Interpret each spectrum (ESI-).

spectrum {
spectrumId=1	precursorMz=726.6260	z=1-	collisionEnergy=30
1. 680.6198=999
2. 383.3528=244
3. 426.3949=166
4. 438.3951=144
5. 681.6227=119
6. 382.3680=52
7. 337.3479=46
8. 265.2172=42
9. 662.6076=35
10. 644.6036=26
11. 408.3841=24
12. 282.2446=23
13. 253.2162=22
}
Fragments: 680.6198 C42H82NO5-, 438.3951 C27H52NO3-, 426.3949 C26H52NO3-, 383.3528 C24H47O3-, 382.3680 C24H48NO2-, 337.3479 C23H45O-. Ion formula C43H84NO7-; adduct and structure open. Likely class: Sphingolipids. (p = 1.00). Eluted at 7.0 min.

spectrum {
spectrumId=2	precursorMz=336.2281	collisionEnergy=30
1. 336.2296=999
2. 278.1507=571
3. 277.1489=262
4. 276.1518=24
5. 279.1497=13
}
Unassigned. Eluted at 7.0 min.

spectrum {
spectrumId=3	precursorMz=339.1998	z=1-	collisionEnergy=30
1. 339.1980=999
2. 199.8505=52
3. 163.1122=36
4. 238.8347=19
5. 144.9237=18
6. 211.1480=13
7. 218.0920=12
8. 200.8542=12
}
No confident match or formula. Eluted at 7.1 min.

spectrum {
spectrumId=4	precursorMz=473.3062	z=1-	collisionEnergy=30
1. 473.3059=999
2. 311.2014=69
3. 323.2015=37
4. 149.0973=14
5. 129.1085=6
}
Fragment formulas: 323.2015 C22H27O2-, 311.2014 C21H27O2-. Ion formula C32H41O3-; adduct and structure open. Likely class: Benzene and substituted derivatives. (p = 0.98). Eluted at 7.1 min.

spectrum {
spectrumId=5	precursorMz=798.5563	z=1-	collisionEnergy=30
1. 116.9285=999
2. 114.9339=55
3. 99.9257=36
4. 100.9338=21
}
Not annotated. Eluted at 7.1 min.

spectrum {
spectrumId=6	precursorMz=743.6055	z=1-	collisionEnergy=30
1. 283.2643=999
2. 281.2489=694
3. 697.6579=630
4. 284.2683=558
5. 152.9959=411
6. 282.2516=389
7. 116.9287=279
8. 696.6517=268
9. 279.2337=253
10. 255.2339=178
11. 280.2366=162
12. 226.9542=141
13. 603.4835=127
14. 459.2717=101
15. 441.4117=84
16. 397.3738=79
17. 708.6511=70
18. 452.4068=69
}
No confident match or formula. Eluted at 7.1 min.

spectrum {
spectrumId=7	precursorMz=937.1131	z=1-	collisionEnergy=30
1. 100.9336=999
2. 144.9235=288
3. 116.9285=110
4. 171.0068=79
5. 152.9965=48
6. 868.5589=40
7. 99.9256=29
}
Not annotated. Eluted at 7.1 min.

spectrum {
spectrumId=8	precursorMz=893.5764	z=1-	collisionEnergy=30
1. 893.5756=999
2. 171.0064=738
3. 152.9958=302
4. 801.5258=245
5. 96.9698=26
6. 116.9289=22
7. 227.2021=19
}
No annotation. Eluted at 7.2 min.

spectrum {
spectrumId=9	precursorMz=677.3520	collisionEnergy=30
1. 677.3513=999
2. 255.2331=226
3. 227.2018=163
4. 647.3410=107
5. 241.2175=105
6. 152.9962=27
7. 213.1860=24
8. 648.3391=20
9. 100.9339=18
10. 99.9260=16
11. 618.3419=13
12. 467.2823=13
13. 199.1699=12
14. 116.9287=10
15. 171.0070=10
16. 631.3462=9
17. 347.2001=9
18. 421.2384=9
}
Unassigned. Eluted at 7.2 min.

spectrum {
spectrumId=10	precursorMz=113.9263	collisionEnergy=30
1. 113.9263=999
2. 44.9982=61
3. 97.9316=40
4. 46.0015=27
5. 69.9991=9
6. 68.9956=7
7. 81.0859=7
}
No annotation. Eluted at 7.2 min.

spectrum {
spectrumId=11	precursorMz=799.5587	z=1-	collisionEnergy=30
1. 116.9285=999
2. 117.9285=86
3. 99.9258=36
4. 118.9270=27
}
No annotation. Eluted at 7.2 min.

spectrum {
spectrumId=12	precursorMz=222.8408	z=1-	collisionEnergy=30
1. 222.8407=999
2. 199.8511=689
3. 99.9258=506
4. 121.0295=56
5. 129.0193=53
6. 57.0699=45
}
Unassigned. Eluted at 7.2 min.

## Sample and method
Organism or sample type: Lacticaseibacillus casei
Instrument: Thermo Orbitrap Exploris 120
Preparation in this study: Cells grown overnight in MRS, treated with 1.5 mM H2O2 for 2 h at 37 C, washed, pelleted. UPLC (HSS T3 reversed phase) with Orbitrap Exploris 120, positive and negative modes, DDA.
This injection: medium: MRS; material: bacterial cells; method: negative ion mode, reversed phase; time: 2 hours; treatment: hydrogen peroxide oxidative stress; dose: 1.5 mM; genotype: evolved strain
Title: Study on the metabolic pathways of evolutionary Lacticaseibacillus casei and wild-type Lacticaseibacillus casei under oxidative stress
